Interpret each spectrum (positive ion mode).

{"spectrum": 1, "precursorCharge": "1+", "precursor": 526.4316, "peaks": [[83.0861, 3], [85.1018, 31, "C6H13+"], [87.0447, 4, "C4H7O2+"], [89.0603, 100], [97.1018, 3], [99.1173, 4], [107.0708, 3], [111.1172, 5, "C8H15+"], [113.1329, 3], [117.0913, 6, "C6H13O2+"], [130.0864, 3], [133.0861, 81], [177.1123, 23], [221.1381, 5], [239.1486, 3], [271.2627, 4], [283.1753, 4, "C12H27O7+"], [315.2895, 5], [327.2016, 18, "C14H31O8+ loss of C13H29N"], [509.4048, 22, "C27H57O8+ loss of NH3"], [526.4316, 4, "C27H60NO8+ (precursor)"]]}
Result: C27H60NO8+; most likely C27H56O8 as [M+NH4]+. No structure assigned. Likely class: Organooxygen compounds. Estimated probability 0.96. Retention 10.8 min.
Possible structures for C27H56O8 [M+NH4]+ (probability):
CCCCCCCCCCCCCOCCOCCOCCOCCOCCOCCOCCO: 19%
CCCCCCCCCCCC(C)OCCOCCOCCOCCOCCOCCOCCO (in silico): 10%
none of these: 71%

{"spectrum": 2, "precursorCharge": "1+", "precursor": 377.3262, "peaks": [[83.0863, 3], [85.0655, 9, "C5H9O+"], [85.1019, 40, "C6H13+"], [89.0603, 100], [107.0707, 5, "C4H11O3+"], [111.1171, 3], [113.1329, 2], [130.0866, 3], [133.0862, 46], [151.0967, 5, "C6H15O4+"], [177.1125, 10], [195.1230, 47, "C8H19O5+ loss of C13H26"], [377.3266, 15, "C21H45O5+ (precursor)"]]}
Result: The ion is C21H45O5+. Likely class: Organooxygen compounds. Estimated probability 1.00. Retention 10.9 min.

{"spectrum": 3, "precursorCharge": "1+", "precursor": 674.4111, "peaks": [[83.0497, 4, "C5H7O+"], [83.0862, 10, "C6H11+"], [101.0602, 17, "C5H9O2+"], [101.0967, 3], [111.0445, 43, "C6H7O2+"], [129.0549, 42, "C6H9O3+"], [141.0914, 3], [147.0654, 27, "C6H11O4+"], [151.1123, 2], [179.1070, 12, "C11H15O2+"], [197.1178, 7, "C11H17O3+"], [211.1331, 14, "C12H19O3+"], [215.1280, 55, "C11H19O4+"], [221.0815, 3], [229.1437, 14, "C12H21O4+"], [283.1902, 4], [297.2066, 9, "C17H29O4+"], [315.2191, 2], [357.1911, 4], [425.2552, 2], [429.2491, 5, "C22H37O8+"], [443.2642, 28, "C23H39O8+"], [511.3294, 3], [571.3142, 5, "C29H47O11+ loss of C5H13NO"], [657.3851, 100, "C34H57O12+ loss of NH3"]]}
Result: Formula C34H56O12 ([M+NH4]+), rings plus double bonds: 7. No structure assigned. Retention 10.9 min.

{"spectrum": 4, "precursorCharge": "1+", "precursor": 363.3104, "peaks": [[85.1018, 17, "C6H13+"], [89.0603, 100], [97.1018, 3], [99.1174, 2], [107.0707, 7, "C4H11O3+"], [130.0865, 3], [133.0861, 36], [151.0966, 6, "C6H15O4+"], [177.1123, 6], [195.1229, 19, "C8H19O5+ loss of C12H24"], [363.3106, 6, "C20H43O5+ (precursor)"]]}
Result: The ion is C20H43O5+. Likely class: Organooxygen compounds. Estimated probability 1.00. Retention 10.9 min.

{"spectrum": 5, "precursorCharge": "1+", "precursor": 407.3366, "peaks": [[83.0862, 2], [85.1019, 15, "C6H13+"], [87.0447, 2], [89.0603, 100], [97.1018, 2, "C7H13+"], [99.1175, 2, "C7H15+"], [107.0708, 3], [130.0864, 4], [133.0861, 45], [151.0969, 4, "C6H15O4+"], [177.1124, 7], [195.1231, 2, "C8H19O5+"], [239.1490, 11, "C10H23O6+ loss of C12H24"], [407.3380, 3, "C22H47O6+ (precursor)"]]}
Result: Level 3: C22H46O6 | [M+H]+ | Laureth-5 or isomer | CCCCCCCCCCCCOCCOCCOCCOCCOCCO Chain isomers are possible. Class: Organic oxygen compounds / Organooxygen compounds. Retention 10.9 min.

{"spectrum": 6, "precursorCharge": "1+", "precursor": 480.3895, "peaks": [[81.0705, 3], [83.0861, 17, "C6H11+"], [85.1020, 6, "C6H13+"], [87.0446, 6, "C4H7O2+"], [89.0603, 100], [91.0580, 3], [95.0861, 4], [97.1017, 33, "C7H13+"], [107.0708, 3], [109.1017, 4, "C8H13+"], [111.1173, 27, "C8H15+"], [117.0913, 3], [123.1171, 4], [125.1327, 12, "C9H17+"], [133.0861, 60], [167.0558, 3], [177.1122, 21], [223.0635, 13], [225.0430, 9], [227.2008, 9, "C14H27O2+"], [239.1503, 3], [269.2472, 9], [283.1753, 19, "C12H27O7+ loss of C13H27N"], [299.0615, 17], [313.2745, 4], [355.0709, 3], [419.3395, 2], [463.3636, 27, "C25H51O7+ loss of NH3"]]}
Result: C25H54NO7+; most likely C25H50O7 as [M+NH4]+. No structure assigned. Likely class: Organooxygen compounds. Estimated probability 0.92. Retention 10.9 min.

{"spectrum": 7, "precursorCharge": "1+", "precursor": 336.3260, "peaks": [[81.0705, 87, "C6H9+"], [83.0862, 62, "C6H11+"], [89.0603, 17], [93.0704, 22, "C7H9+"], [95.0861, 100, "C7H11+"], [97.0653, 12, "C6H9O+"], [97.1017, 54, "C7H13+"], [100.0762, 15, "C5H10NO+"], [105.0704, 17, "C8H9+"], [107.0860, 23, "C8H11+"], [109.1016, 69, "C8H13+"], [111.0808, 13, "C7H11O+"], [111.1172, 22, "C8H15+"], [114.0917, 18, "C6H12NO+"], [119.0858, 19, "C9H11+"], [121.1014, 37, "C9H13+"], [123.1171, 38, "C9H15+"], [133.1014, 26, "C10H13+"], [135.1170, 28, "C10H15+"], [137.1326, 15, "C10H17+ loss of C12H25NO"], [147.1170, 23, "C11H15+ loss of C11H27NO"], [149.1326, 18, "C11H17+ loss of C11H25NO"], [151.0968, 12], [161.1326, 20, "C12H17+ loss of C10H25NO"], [175.1484, 16, "C13H19+ loss of C9H23NO"], [301.2889, 51, "C22H37+ loss of H2O + NH3"], [319.3000, 83, "C22H39O+ loss of NH3"], [336.3254, 34, "C22H42NO+ (precursor)"]]}
Result: C22H42NO+; most likely C22H41NO as [M+H]+. No structure assigned. Estimated probability 0.95. Retention 10.9 min.

{"spectrum": 8, "precursorCharge": "1+", "precursor": 394.3530, "peaks": [[85.1018, 28, "C6H13+"], [89.0603, 100], [99.1174, 3], [107.0707, 8, "C4H11O3+"], [130.0865, 2], [133.0861, 54], [151.0967, 9, "C6H15O4+"], [177.1123, 11], [195.1230, 73, "C8H19O5+ loss of C13H29N"], [377.3264, 37, "C21H45O5+ loss of NH3"]]}
Result: C21H48NO5+; most likely C21H44O5 as [M+NH4]+. No structure assigned. Likely class: Organooxygen compounds. Estimated probability 0.95. Retention 11.0 min.
Possible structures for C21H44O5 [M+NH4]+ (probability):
2-[2-[2-(2-tridecoxyethoxy)ethoxy]ethoxy]ethanol, CCCCCCCCCCCCCOCCOCCOCCOCCO: 13%
2-[2-[2-(2-tridecan-7-yloxyethoxy)ethoxy]ethoxy]ethanol, CCCCCCC(CCCCCC)OCCOCCOCCOCCO: 6%
CCCCCCCCCCCC(C)OCCOCCOCCOCCO (in silico): 4%
none of these: 77%

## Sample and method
Source given for the study: environmental samples
Acquired on: Q Exactive
Setting: surface seawater, pier
Method: acidic mobile phase
Material: seawater dissolved organic matter
Project: 2D-DOM I
